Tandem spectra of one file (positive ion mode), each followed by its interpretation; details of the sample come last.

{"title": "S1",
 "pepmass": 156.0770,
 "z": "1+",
 "peak_list": [[83.0604, 3], [95.0604, 7, "C5H7N2+ (loss of CH3NO2)"], [110.0713, 100, "C5H8N3+ histidine immonium"], [156.0767, 23, "C6H10N3O2+ precursor"]]}
Annotation: [M+H]+ of C6H9N3O2: histidine, NC(Cc1c[nH]cn1)C(=O)O. Class: Carboxylic acids and derivatives. Confidence 0.91. Observed at 0.3 min.
Possible structures for C6H9N3O2 [M+H]+ (probability): histidine, NC(Cc1c[nH]cn1)C(=O)O, p=91%; something else, p=9%

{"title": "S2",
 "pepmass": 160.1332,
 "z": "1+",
 "peak_list": [[55.0547, 7, "C4H7+"], [60.0812, 24, "C3H10N+"], [70.0655, 4, "C4H8N+ (loss of C4H10O2)"], [71.0687, 2], [83.0493, 5, "C5H7O+ (loss of C3H11NO)"], [96.0807, 2, "C6H10N+ (loss of C2H8O2)"], [101.0598, 35, "C5H9O2+ (loss of C3H9N)"], [114.0745, 3], [114.0914, 6, "C6H12NO+ (loss of C2H6O)"], [160.1333, 100, "C8H18NO2+ precursor"]]}
Annotation: Ion formula C8H18NO2+; adduct and structure open. Confidence 1.00. Observed at 0.3 min.

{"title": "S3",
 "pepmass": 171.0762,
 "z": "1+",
 "peak_list": [[72.0811, 16, "C4H10N+ (loss of C3HNO3)"], [84.0446, 3, "C4H6NO+ (loss of C3H5NO2)"], [84.0809, 2], [96.0683, 13], [100.0756, 2], [125.0710, 57, "C6H9N2O+ (loss of CH2O2)"], [130.0501, 3, "C5H8NO3+ (loss of C2H3N)"], [143.1180, 4], [156.9749, 3], [171.0765, 100, "C7H11N2O3+ precursor"]]}
Annotation: Ion C7H11N2O3+, likely [M+H]+ of C7H10N2O3; structure open. Confidence 0.88. Observed at 0.3 min.
Possible structures for C7H10N2O3 [M+H]+ (probability): 1-methyl-5-imidazolelactic acid, Cn1cncc1CC(O)C(=O)O, p=41%; something else, p=59%

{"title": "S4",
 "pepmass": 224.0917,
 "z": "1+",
 "peak_list": [[60.0812, 2, "C3H10N+"], [151.0753, 2, "C9H11O2+ (loss of C2H3NO2)"], [164.0706, 21, "C9H10NO2+ (loss of C2H4O2)"], [165.0545, 2, "C9H9O3+ (loss of C2H5NO)"], [178.0863, 24, "C10H12NO2+ (loss of CH2O2)"], [180.1019, 1], [209.0683, 47, "C10H11NO4+•"], [224.0920, 100, "C11H14NO4+ precursor"]]}
Annotation: Ion formula C11H14NO4+; adduct and structure open. Confidence 1.00. Observed at 0.4 min.

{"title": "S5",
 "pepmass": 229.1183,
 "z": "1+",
 "peak_list": [[70.0654, 11, "C4H8N+"], [72.0811, 91, "C4H10N+"], [84.0445, 73, "C4H6NO+"], [86.0964, 7, "C5H12N+"], [118.0862, 57, "C5H12NO2+"], [138.0913, 10, "C8H12NO+ (loss of C2H5NO3)"], [142.0862, 8, "C7H12NO2+ (loss of C3H5NO2)"], [155.1178, 8, "C8H15N2O+ (loss of C2H2O3)"], [183.1128, 100, "C9H15N2O2+ (loss of CH2O2)"], [229.1191, 18, "C10H17N2O4+ precursor"]]}
Annotation: Ion formula C10H17N2O4+; adduct and structure open. Class: Carboxylic acids and derivatives. Confidence 1.00. Observed at 0.4 min.

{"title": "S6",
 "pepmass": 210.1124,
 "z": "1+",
 "peak_list": [[58.0656, 4], [95.0492, 4], [119.0491, 23, "C8H7O+ (loss of C3H9NO2)"], [123.0440, 60, "C7H7O2+ (loss of C4H9NO)"], [147.0440, 37, "C9H7O2+ (loss of C2H9NO)"], [164.1071, 65, "C10H14NO+ (loss of CH2O2)"], [165.0547, 100, "C9H9O3+ (loss of C2H7N)"], [210.1125, 86, "C11H16NO3+ precursor"]]}
Annotation: Ion C11H16NO3+, likely [M+H]+ of C11H15NO3; structure open. Class: Carboxylic acids and derivatives. Confidence 0.98. Observed at 0.4 min.
Possible structures for C11H15NO3 [M+H]+ (probability): CN(C)C(Cc1ccc(O)cc1)C(=O)O, p=12%; something else, p=88%

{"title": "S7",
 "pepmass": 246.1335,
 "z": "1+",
 "peak_list": [[72.0811, 8, "C4H10N+"], [84.0809, 9, "C5H10N+"], [86.0966, 30, "C5H12N+"], [131.0577, 22], [182.1173, 19, "C10H16NO2+ (loss of CH2O2 + H2O)"], [183.1128, 8], [200.1281, 100, "C10H18NO3+ (loss of CH2O2)"], [218.1389, 13, "C10H20NO4+ (loss of CO)"], [228.1215, 36], [246.1336, 40, "C11H20NO5+ precursor"]]}
Annotation: Ion formula C11H20NO5+; adduct and structure open. Class: Carboxylic acids and derivatives. Confidence 1.00. Observed at 0.4 min.

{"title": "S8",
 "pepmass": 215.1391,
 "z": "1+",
 "peak_list": [[70.0655, 100, "C4H8N+"], [72.0811, 12, "C4H10N+"], [86.0965, 7, "C5H12N+"], [116.0707, 12, "C5H10NO2+ (loss of C5H9NO)"], [152.0707, 4], [169.1336, 3, "C9H17N2O+ (loss of CH2O2)"], [179.0816, 3], [197.0922, 4], [215.1391, 32, "C10H19N2O3+ precursor"]]}
Annotation: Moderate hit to H-Pro-Val-OH, CC(C)C(NC(=O)C1CCCN1)C(=O)O; C10H18N2O3 as [M+H]+. The formula is firmer than the structure. Compound class: Organic acids and derivatives > Carboxylic acids and derivatives. Observed at 0.4 min.

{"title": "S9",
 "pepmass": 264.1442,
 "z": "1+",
 "peak_list": [[86.0966, 27, "C5H12N+"], [88.0394, 12, "C3H6NO2+"], [131.0578, 16], [132.1018, 7, "C6H14NO2+"], [144.1020, 7, "C7H14NO2+"], [182.1176, 20, "C10H16NO2+ (loss of CH6O4)"], [200.1282, 100, "C10H18NO3+ (loss of CH2O2 + H2O)"], [218.1390, 28, "C10H20NO4+ (loss of CH2O2)"], [228.1233, 52, "C11H18NO4+ (loss of 2 H2O)"], [246.1339, 73, "C11H20NO5+ (loss of H2O)"]]}
Annotation: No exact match. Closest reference: a known compound, CC(C)CC(NC(C=O)C(O)C(O)C(O)CO)C(=O)O ([M+H]+ 294.1547), shifted by -30.0106 (-CH2O). Formula C11H21NO6, [M+H]+. The formula is firmer than the structure. Observed at 0.4 min.

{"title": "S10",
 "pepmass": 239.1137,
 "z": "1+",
 "peak_list": [[84.0810, 7, "C5H10N+"], [86.0967, 3, "C5H12N+"], [130.0864, 3, "C6H12NO2+"], [136.0756, 13, "C8H10NO+"], [165.0545, 6], [179.0563, 16, "C7H7N4O2+ (loss of C3H8O)"], [182.0815, 7, "C9H12NO3+ (loss of CH3N3)"], [193.0964, 4], [224.0905, 40, "C9H12N4O3+•"], [239.1147, 100, "C10H15N4O3+ precursor"]]}
Annotation: Ion formula C10H15N4O3+; adduct and structure open. Confidence 0.99. Observed at 0.4 min.

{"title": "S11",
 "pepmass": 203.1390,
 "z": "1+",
 "peak_list": [[60.0448, 8, "C2H6NO+"], [70.0655, 29, "C4H8N+"], [84.0810, 27, "C5H10N+"], [86.0966, 100, "C5H12N+"], [116.0707, 20, "C5H10NO2+ (loss of C4H9NO)"], [129.1022, 24, "C6H13N2O+ (loss of C3H6O2)"], [130.0862, 12, "C6H12NO2+ (loss of C3H7NO)"], [147.1127, 8, "C6H15N2O2+ (loss of C3H4O)"], [179.9908, 17], [203.1377, 12, "C9H19N2O3+ precursor"]]}
Annotation: Ion formula C9H19N2O3+; adduct and structure open. Class: Carboxylic acids and derivatives. Confidence 1.00. Observed at 0.4 min.

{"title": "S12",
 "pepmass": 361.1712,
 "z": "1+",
 "peak_list": [[72.0811, 48, "C4H10N+"], [84.0445, 24, "C4H6NO+"], [84.0809, 71, "C5H10N+"], [86.0965, 38, "C5H12N+"], [118.0862, 31, "C5H12NO2+"], [129.1022, 100, "C6H13N2O+"], [181.0607, 16, "C8H9N2O3+"], [200.1395, 21, "C9H18N3O2+"], [244.0936, 17, "C9H14N3O5+"], [343.1604, 16, "C14H23N4O6+ (loss of H2O)"]]}
Annotation: Ion C14H25N4O7+, likely [M+H]+ of C14H24N4O7; structure open. Confidence 0.98. Observed at 0.4 min.

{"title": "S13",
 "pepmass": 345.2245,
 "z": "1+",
 "peak_list": [[70.0655, 51, "C4H8N+"], [72.0812, 18, "C4H10N+"], [84.0809, 75, "C5H10N+"], [86.0965, 23, "C5H12N+"], [112.0871, 12, "C5H10N3+"], [129.1022, 91, "C6H13N2O+"], [215.1149, 12], [232.1409, 52, "C8H18N5O3+"], [328.1976, 13, "C14H26N5O4+ (loss of NH3)"], [345.2240, 100, "C14H29N6O4+ precursor"]]}
Annotation: Ion C14H29N6O4+, likely [M+H]+ of C14H28N6O4; structure open. Confidence 0.97. Observed at 0.4 min.
Possible structures for C14H28N6O4 [M+H]+ (probability): Gly-Arg-Leu, CC(C)CC(NC(=O)C(CCCN=C(N)N)NC(=O)CN)C(=O)O, p=7%; Gly-Arg-Ile, CCC(C)C(NC(=O)C(CCCN=C(N)N)NC(=O)CN)C(=O)O, p=5%; something else, p=88%

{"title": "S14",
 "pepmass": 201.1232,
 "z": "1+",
 "peak_list": [[60.0448, 26, "C2H6NO+"], [72.0811, 19, "C4H10N+"], [84.0445, 14, "C4H6NO+"], [86.0966, 100, "C5H12N+"], [87.0555, 16, "C3H7N2O+"], [102.0549, 21, "C4H8NO2+ (loss of C5H9NO)"], [128.1070, 21, "C7H14NO+ (loss of C2H3NO2)"], [155.0815, 21, "C7H11N2O2+ (loss of C2H6O)"], [173.1286, 69, "C8H17N2O2+ (loss of CO)"], [201.1222, 12, "C9H17N2O3+ precursor"]]}
Annotation: Ion formula C9H17N2O3+; adduct and structure open. Class: Carboxylic acids and derivatives. Confidence 1.00. Observed at 0.4 min.

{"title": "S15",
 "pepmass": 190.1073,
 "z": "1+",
 "peak_list": [[84.0808, 14, "C5H10N+"], [85.0648, 13, "C5H9O+"], [88.0394, 12, "C3H6NO2+"], [98.0964, 7, "C6H12N+ (loss of C2H4O4)"], [102.0914, 18, "C5H12NO+ (loss of C3H4O3)"], [126.1277, 6], [144.1019, 100, "C7H14NO2+ (loss of CH2O2)"], [144.1383, 34], [148.0968, 8, "C6H14NO3+ (loss of C2H2O)"], [190.1073, 9, "C8H16NO4+ precursor"]]}
Annotation: Ion formula C8H16NO4+; adduct and structure open. Confidence 1.00. Observed at 0.5 min.

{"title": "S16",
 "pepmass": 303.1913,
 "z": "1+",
 "peak_list": [[72.0446, 21, "C3H6NO+"], [96.0444, 42, "C5H6NO+"], [154.1227, 24, "C9H16NO+"], [189.0071, 29], [196.1333, 35, "C11H18NO2+"], [214.1437, 61, "C11H20NO3+ (loss of C3H7NO2)"], [249.1597, 31, "C14H21N2O2+ (loss of 3 H2O)"], [250.1438, 100, "C14H20NO3+ (loss of 2 H2O + NH3)"], [285.1811, 31, "C14H25N2O4+ (loss of H2O)"], [303.1923, 23, "C14H27N2O5+ precursor"]]}
Annotation: Ion formula C14H27N2O5+; adduct and structure open. Confidence 0.98. Observed at 0.5 min.

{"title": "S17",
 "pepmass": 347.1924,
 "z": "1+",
 "peak_list": [[72.0811, 35, "C4H10N+"], [74.0603, 31, "C3H8NO+"], [84.0808, 48, "C5H10N+"], [86.0966, 61, "C5H12N+"], [129.1022, 100, "C6H13N2O+"], [130.0499, 27, "C5H8NO3+"], [147.0763, 31, "C5H11N2O3+"], [173.1281, 23, "C8H17N2O2+"], [191.1022, 25, "C7H15N2O4+"], [200.1392, 32, "C9H18N3O2+"]]}
Annotation: Ion C14H27N4O6+, likely [M+H]+ of C14H26N4O6; structure open. Class: Polypeptides. Confidence 0.90. Observed at 0.5 min.

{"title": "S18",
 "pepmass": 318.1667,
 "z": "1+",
 "peak_list": [[72.0810, 65, "C4H10N+"], [84.0809, 28, "C5H10N+"], [86.0965, 100, "C5H12N+"], [102.0550, 24, "C4H8NO2+"], [129.1022, 32, "C6H13N2O+"], [143.1179, 49, "C7H15N2O+"], [148.0605, 20, "C5H10NO4+"], [157.1335, 53, "C8H17N2O+"], [173.0921, 44, "C7H13N2O3+"], [201.0869, 30, "C8H13N2O4+"]]}
Annotation: Ion C13H24N3O6+, likely [M+H]+ of C13H23N3O6; structure open. Confidence 0.94. Observed at 0.5 min.

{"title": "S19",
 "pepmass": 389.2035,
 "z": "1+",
 "peak_list": [[70.0655, 65, "C4H8N+"], [72.0811, 7, "C4H10N+"], [84.0810, 18, "C5H10N+"], [86.0965, 17, "C5H12N+"], [102.0548, 9, "C4H8NO2+"], [129.0659, 7, "C5H9N2O2+"], [129.1022, 34, "C6H13N2O+"], [147.0760, 8, "C5H11N2O3+"], [201.0875, 11, "C8H13N2O4+"], [215.1393, 100, "C10H19N2O3+"]]}
Annotation: Ion C16H29N4O7+, likely [M+H]+ of C16H28N4O7; structure open. Confidence 0.96. Observed at 0.5 min.

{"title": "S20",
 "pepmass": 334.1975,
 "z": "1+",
 "peak_list": [[72.0810, 7, "C4H10N+"], [74.0603, 13, "C3H8NO+"], [84.0809, 6, "C5H10N+"], [86.0965, 35, "C5H12N+"], [101.0709, 13, "C4H9N2O+"], [120.0657, 5, "C4H10NO3+"], [129.1024, 6, "C6H13N2O+"], [173.1286, 13, "C8H17N2O2+"], [187.1441, 100, "C9H19N2O2+"], [215.1392, 26, "C10H19N2O3+"]]}
Annotation: Ion C14H28N3O6+, likely [M+H]+ of C14H27N3O6; structure open. Class: Polypeptides. Confidence 0.97. Observed at 0.5 min.
Possible structures for C14H27N3O6 [M+H]+ (probability): Thr-Leu-Thr, CC(C)CC(NC(=O)C(N)C(C)O)C(=O)NC(C(=O)O)C(C)O, p=19%; Thr-Ile-Thr, CCC(C)C(NC(=O)C(N)C(C)O)C(=O)NC(C(=O)O)C(C)O, p=11%; something else, p=70%

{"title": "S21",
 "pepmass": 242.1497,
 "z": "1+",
 "peak_list": [[83.0605, 100, "C4H7N2+"], [84.0810, 12, "C5H10N+"], [86.0965, 14, "C5H12N+"], [112.0368, 8], [129.1021, 35, "C6H13N2O+"], [153.0524, 9], [162.0549, 11], [196.1444, 46, "C10H18N3O+ (loss of CH2O2)"], [224.0896, 9], [242.1501, 98, "C11H20N3O3+ precursor"]]}
Annotation: Ion formula C11H20N3O3+; adduct and structure open. Class: Carboxylic acids and derivatives. Confidence 0.99. Observed at 0.5 min.

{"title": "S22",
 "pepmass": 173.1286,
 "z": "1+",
 "peak_list": [[60.0449, 26, "C2H6NO+"], [70.0292, 6, "C3H4NO+"], [70.0655, 16, "C4H8N+"], [86.0965, 100, "C5H12N+ (loss of C3H5NO2)"], [87.0554, 62, "C3H7N2O+ (loss of C5H10O)"], [101.0712, 7, "C4H9N2O+ (loss of C4H8O)"], [128.1070, 56, "C7H14NO+ (loss of CH3NO)"], [154.9421, 6], [156.1385, 11], [173.1276, 36, "C8H17N2O2+ precursor"]]}
Annotation: Ion formula C8H17N2O2+; adduct and structure open. Class: Carboxylic acids and derivatives. Confidence 1.00. Observed at 0.5 min.

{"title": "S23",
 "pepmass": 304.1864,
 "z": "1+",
 "peak_list": [[74.0603, 13, "C3H8NO+"], [84.0810, 9, "C5H10N+"], [86.0965, 100, "C5H12N+"], [101.0709, 10, "C4H9N2O+"], [129.1022, 10, "C6H13N2O+"], [143.1180, 12, "C7H15N2O+"], [157.1337, 61, "C8H17N2O+"], [185.1286, 19, "C9H17N2O2+"], [187.1441, 68, "C9H19N2O2+"], [215.1387, 22, "C10H19N2O3+ (loss of C3H7NO2)"]]}
Annotation: Ion C13H26N3O5+, likely [M+H]+ of C13H25N3O5; structure open. Class: Polypeptides. Confidence 0.97. Observed at 0.5 min.
Possible structures for C13H25N3O5 [M+H]+ (probability): Leu-Ala-Thr, CC(C)CC(N)C(=O)NC(C)C(=O)NC(C(=O)O)C(C)O, p=11%; something else, p=89%

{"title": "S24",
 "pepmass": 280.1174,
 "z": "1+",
 "peak_list": [[84.0811, 16, "C5H10N+"], [86.0964, 28, "C5H12N+"], [91.0544, 15, "C7H7+"], [120.0808, 62, "C8H10N+"], [131.0577, 23], [132.0808, 25, "C9H10N+"], [156.0814, 16, "C11H10N+"], [234.1128, 100, "C13H16NO3+ (loss of CH2O2)"], [262.1075, 61, "C14H16NO4+ (loss of H2O)"], [280.1184, 52, "C14H18NO5+ precursor"]]}
Annotation: Ion formula C14H18NO5+; adduct and structure open. Class: Carboxylic acids and derivatives. Confidence 0.99. Observed at 0.5 min.
Possible structures for C14H19NO6 [M+H-H2O]+ (probability): O=C(O)C(Cc1ccccc1)NCC(=O)C(O)C(O)CO, p=27%; O=C(O)C(Cc1ccccc1)NCC1(O)OCC(O)C1O, p=11%; something else, p=62%

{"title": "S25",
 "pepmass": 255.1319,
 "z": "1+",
 "peak_list": [[70.0653, 5, "C4H8N+"], [84.0443, 5, "C4H6NO+"], [84.0810, 12, "C5H10N+"], [86.0966, 12, "C5H12N+"], [110.0715, 8], [129.1024, 10, "C6H13N2O+"], [142.0474, 47, "C4H9NNaO3+"], [156.0765, 8], [211.1057, 26, "C8H16N2NaO3+ (loss of C2H4O)"], [255.1319, 100, "C10H20N2NaO4+ precursor"]]}
Annotation: Ion C10H20N2NaO4+, likely [M+Na]+ of C10H20N2O4; structure open. Class: Carboxylic acids and derivatives. Confidence 0.96. Observed at 0.6 min.
Possible structures for C10H20N2O4 [M+Na]+ (probability): Thr-Ile, CCC(C)C(NC(=O)C(N)C(C)O)C(=O)O, p=20%; Threonylleucine, CC(C)CC(NC(=O)C(N)C(C)O)C(=O)O, p=10%; Ile-Thr, CCC(C)C(N)C(=O)NC(C(=O)O)C(C)O, p=4%; something else, p=66%

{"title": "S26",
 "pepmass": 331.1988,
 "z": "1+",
 "peak_list": [[84.0444, 29, "C4H6NO+"], [84.0809, 34, "C5H10N+"], [86.0966, 100, "C5H12N+"], [90.0550, 54, "C3H8NO2+"], [129.1022, 46, "C6H13N2O+"], [157.1339, 21, "C8H17N2O+"], [196.1447, 66, "C10H18N3O+"], [197.1284, 70, "C10H17N2O2+"], [224.1409, 23], [313.1878, 34, "C14H25N4O4+ (loss of H2O)"]]}
Annotation: Ion C14H27N4O5+, likely [M+H]+ of C14H26N4O5; structure open. Confidence 0.95. Observed at 0.6 min.

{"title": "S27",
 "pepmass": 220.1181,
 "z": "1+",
 "peak_list": [[72.0446, 9, "C3H6NO+"], [90.0550, 100, "C3H8NO2+"], [98.0237, 7, "C4H4NO2+"], [103.0753, 7, "C5H11O2+ (piece *C(O)C(C)(C)CO)"], [116.0343, 16, "C4H6NO3+ (piece *C(=O)NCCC(=O)O)"], [124.0756, 10, "C7H10NO+ (loss of C2H8O4)"], [142.0862, 8, "C7H12NO2+ (loss of C2H6O3)"], [184.0969, 24, "C9H14NO3+ (loss of 2 H2O)"], [202.1072, 37, "C9H16NO4+ (loss of H2O)"], [220.1180, 35, "C9H18NO5+ precursor"]]}
Annotation: [M+H]+ of pantothenic acid (C9H17NO5); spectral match. CC(C)(CO)C(O)C(=O)NCCC(=O)O. Class: Organic oxygen compounds / Organooxygen compounds. Observed at 0.6 min.

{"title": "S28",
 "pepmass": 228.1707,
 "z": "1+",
 "peak_list": [[72.0809, 12, "C4H10N+"], [84.0809, 16, "C5H10N+"], [86.0965, 35, "C5H12N+"], [113.9637, 7], [129.1022, 100, "C6H13N2O+ (loss of C5H9NO)"], [141.1022, 9, "C7H13N2O+ (loss of C4H9NO)"], [155.1177, 10, "C8H15N2O+ (loss of C3H7NO)"], [183.1129, 8, "C9H15N2O2+ (loss of C2H7N)"], [200.1391, 9, "C9H18N3O2+ (loss of C2H4)"], [228.1695, 21, "C11H22N3O2+ precursor"]]}
Annotation: Ion formula C11H22N3O2+; adduct and structure open. Class: Carboxylic acids and derivatives. Confidence 0.96. Observed at 0.6 min.

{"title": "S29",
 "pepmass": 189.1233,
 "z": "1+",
 "peak_list": [[75.0555, 7, "C2H7N2O+"], [86.0965, 100, "C5H12N+"], [132.1019, 69, "C6H14NO2+ (loss of C2H3NO)"], [143.1180, 60, "C7H15N2O+ (loss of CH2O2)"], [189.1230, 5, "C8H17N2O3+ precursor"]]}
Annotation: Ion C8H17N2O3+, likely [M+H]+ of C8H16N2O3; structure open. Class: Carboxylic acids and derivatives. Confidence 0.98. Observed at 0.6 min.
Possible structures for C8H16N2O3 [M+H]+ (probability): Gly-Ile, CCC(C)C(NC(=O)CN)C(=O)O, p=16%; Gly-Leu, CC(C)CC(NC(=O)CN)C(=O)O, p=12%; something else, p=72%

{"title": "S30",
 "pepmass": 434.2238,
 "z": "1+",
 "peak_list": [[60.0449, 19, "C2H6NO+"], [84.0445, 27, "C4H6NO+"], [86.0965, 16, "C5H12N+"], [101.0710, 100, "C4H9N2O+"], [129.0659, 14, "C5H9N2O2+"], [147.0766, 11, "C5H11N2O3+"], [197.1291, 16, "C10H17N2O2+"], [216.0980, 12, "C8H14N3O4+"], [242.1503, 33, "C11H20N3O3+"], [243.1344, 24, "C11H19N2O4+"]]}
Annotation: Ion C17H32N5O8+, likely [M+H]+ of C17H31N5O8; structure open. Class: Polypeptides. Confidence 0.99. Observed at 0.6 min.

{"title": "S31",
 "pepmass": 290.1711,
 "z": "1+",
 "peak_list": [[70.0655, 14, "C4H8N+"], [86.0602, 21], [86.0966, 91, "C5H12N+"], [113.0710, 19], [131.0815, 100, "C5H11N2O2+"], [132.1018, 54, "C6H14NO2+"], [143.1180, 15, "C7H15N2O+"], [159.0765, 59, "C6H11N2O3+"], [173.1285, 77, "C8H17N2O2+"], [201.1235, 17, "C9H17N2O3+ (loss of C3H7NO2)"]]}
Annotation: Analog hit: Ser-Ile | CCC(C)C(NC(=O)C(N)CO)C(=O)O | [M+H]+ | delta +71.0371 | +C3H5NO. Formula C12H23N3O5, [M+H]+. The formula is firmer than the structure. Observed at 0.6 min.

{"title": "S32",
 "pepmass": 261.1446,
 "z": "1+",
 "peak_list": [[84.0444, 44, "C4H6NO+"], [84.0810, 21, "C5H10N+"], [86.0966, 100, "C5H12N+"], [102.0555, 13, "C4H8NO2+"], [110.0716, 16], [120.0807, 12, "C8H10N+"], [129.0659, 15, "C5H9N2O2+"], [132.1019, 51, "C6H14NO2+"], [197.1284, 94, "C10H17N2O2+ (loss of CH2O2 + H2O)"], [243.1335, 54, "C11H19N2O4+ (loss of H2O)"]]}
Annotation: Ion C11H21N2O5+, likely [M+H]+ of C11H20N2O5; structure open. Class: Carboxylic acids and derivatives. Confidence 0.98. Observed at 0.6 min.
Possible structures for C11H20N2O5 [M+H]+ (probability): Glu-Leu, CC(C)CC(NC(=O)C(N)CCC(=O)O)C(=O)O, p=19%; glutamylisoleucine, CCC(C)C(NC(=O)C(N)CCC(=O)O)C(=O)O, p=10%; something else, p=71%

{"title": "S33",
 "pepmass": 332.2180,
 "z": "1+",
 "peak_list": [[72.0811, 27, "C4H10N+"], [84.0809, 8, "C5H10N+"], [86.0965, 100, "C5H12N+"], [136.0620, 11], [185.1645, 35, "C10H21N2O+"], [201.0874, 10, "C8H13N2O4+"], [201.1238, 6, "C9H17N2O3+"], [213.1608, 16], [215.1391, 13, "C10H19N2O3+"], [243.1336, 16, "C11H19N2O4+ (loss of C4H11NO)"]]}
Annotation: Ion C15H30N3O5+, likely [M+H]+ of C15H29N3O5; structure open. Class: Polypeptides. Confidence 0.96. Observed at 0.6 min.
Possible structures for C15H29N3O5 [M+H]+ (probability): Leu-Val-Thr, CC(C)CC(N)C(=O)NC(C(=O)NC(C(=O)O)C(C)O)C(C)C, p=9%; Val-Leu-Thr, CC(C)CC(NC(=O)C(N)C(C)C)C(=O)NC(C(=O)O)C(C)O, p=5%; Ile-Val-Thr, CCC(C)C(N)C(=O)NC(C(=O)NC(C(=O)O)C(C)O)C(C)C, p=4%; something else, p=82%

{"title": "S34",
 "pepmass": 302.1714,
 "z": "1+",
 "peak_list": [[60.0449, 18, "C2H6NO+"], [70.0656, 11, "C4H8N+"], [72.0811, 29, "C4H10N+"], [84.0809, 11, "C5H10N+"], [86.0966, 100, "C5H12N+"], [102.0915, 12, "C5H12NO+"], [185.1651, 32, "C10H21N2O+"], [197.1283, 30, "C10H17N2O2+"], [243.1347, 16, "C11H19N2O4+ (loss of C2H5NO)"], [302.1710, 21, "C13H24N3O5+ precursor"]]}
Annotation: Ion formula C13H24N3O5+; adduct and structure open. Another ion of the same compound would help confirm this. Confidence 0.91. Observed at 0.7 min.

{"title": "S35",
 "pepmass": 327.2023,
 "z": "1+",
 "peak_list": [[70.0654, 8, "C4H8N+"], [83.0605, 33, "C4H7N2+"], [84.0809, 9, "C5H10N+"], [86.0965, 9, "C5H12N+"], [110.0712, 6, "C5H8N3+"], [129.1022, 11, "C6H13N2O+"], [182.1289, 100, "C9H16N3O+"], [210.1246, 27], [214.1310, 8], [327.2041, 18, "C15H27N4O4+ precursor"]]}
Annotation: Ion formula C15H27N4O4+; adduct and structure open. Another ion of the same compound would help confirm this. Confidence 0.96. Observed at 0.7 min.

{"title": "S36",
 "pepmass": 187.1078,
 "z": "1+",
 "peak_list": [[60.0449, 37, "C2H6NO+"], [70.0655, 24, "C4H8N+"], [72.0811, 91, "C4H10N+"], [86.0965, 14, "C5H12N+"], [87.0554, 32, "C3H7N2O+"], [114.0914, 35, "C6H12NO+ (loss of C2H3NO2)"], [141.0655, 8, "C6H9N2O2+ (loss of C2H6O)"], [145.1339, 10], [159.1129, 100, "C7H15N2O2+ (loss of CO)"], [187.1080, 7, "C8H15N2O3+ precursor"]]}
Annotation: Ion formula C8H15N2O3+; adduct and structure open. Class: Carboxylic acids and derivatives. Confidence 1.00. Observed at 0.7 min.
Possible structures for C8H14N2O3 [M+H]+ (probability): 3-(hydroxymethyl)-6-propan-2-ylpiperazine-2,5-dione, CC(C)C1NC(=O)C(CO)NC1=O, p=17%; something else, p=83%

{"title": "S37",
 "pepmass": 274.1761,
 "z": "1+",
 "peak_list": [[72.0811, 40, "C4H10N+"], [84.0808, 9, "C5H10N+"], [86.0966, 23, "C5H12N+"], [118.0863, 15, "C5H12NO2+"], [129.1022, 100, "C6H13N2O+"], [144.1132, 6, "C6H14N3O+"], [157.0971, 27, "C7H13N2O2+"], [161.0922, 6, "C6H13N2O3+"], [200.8158, 6], [213.2457, 6]]}
Annotation: Ion C12H24N3O4+, likely [M+H]+ of C12H23N3O4; structure open. Confidence 0.97. Observed at 0.7 min.
Possible structures for C12H23N3O4 [M+H]+ (probability): Gly-Val-Val, CC(C)C(NC(=O)C(NC(=O)CN)C(C)C)C(=O)O, p=45%; Val-Gly-Val, CC(C)C(N)C(=O)NCC(=O)NC(C(=O)O)C(C)C, p=5%; something else, p=50%

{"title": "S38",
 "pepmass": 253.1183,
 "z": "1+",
 "peak_list": [[60.0449, 58, "C2H6NO+"], [120.0808, 79, "C8H10N+"], [128.0649, 5], [149.0598, 5, "C9H9O2+"], [162.0919, 5, "C10H12NO+ (loss of C2H5NO3)"], [166.0865, 100, "C9H12NO2+ (loss of C3H5NO2)"], [207.1125, 22, "C11H15N2O2+ (loss of CH2O2)"], [212.9510, 5], [235.1082, 8, "C12H15N2O3+ (loss of H2O)"], [253.1196, 16, "C12H17N2O4+ precursor"]]}
Annotation: Level 3: C12H16N2O4 | [M+H]+ | Ser-phe or isomer | NC(CO)C(=O)NC(Cc1ccccc1)C(=O)O. Belongs to Organic acids and derivatives > Carboxylic acids and derivatives. Observed at 0.7 min.

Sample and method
Organism or sample type: Homo sapiens
Instrument: Q Exactive
This injection: clinical group: rheumatoid arthritis; treatment: Rox diet; time: 14 days after diet start; material: feces
Data set: Pilot Data - Human Rheumatoid arthritis
Tags: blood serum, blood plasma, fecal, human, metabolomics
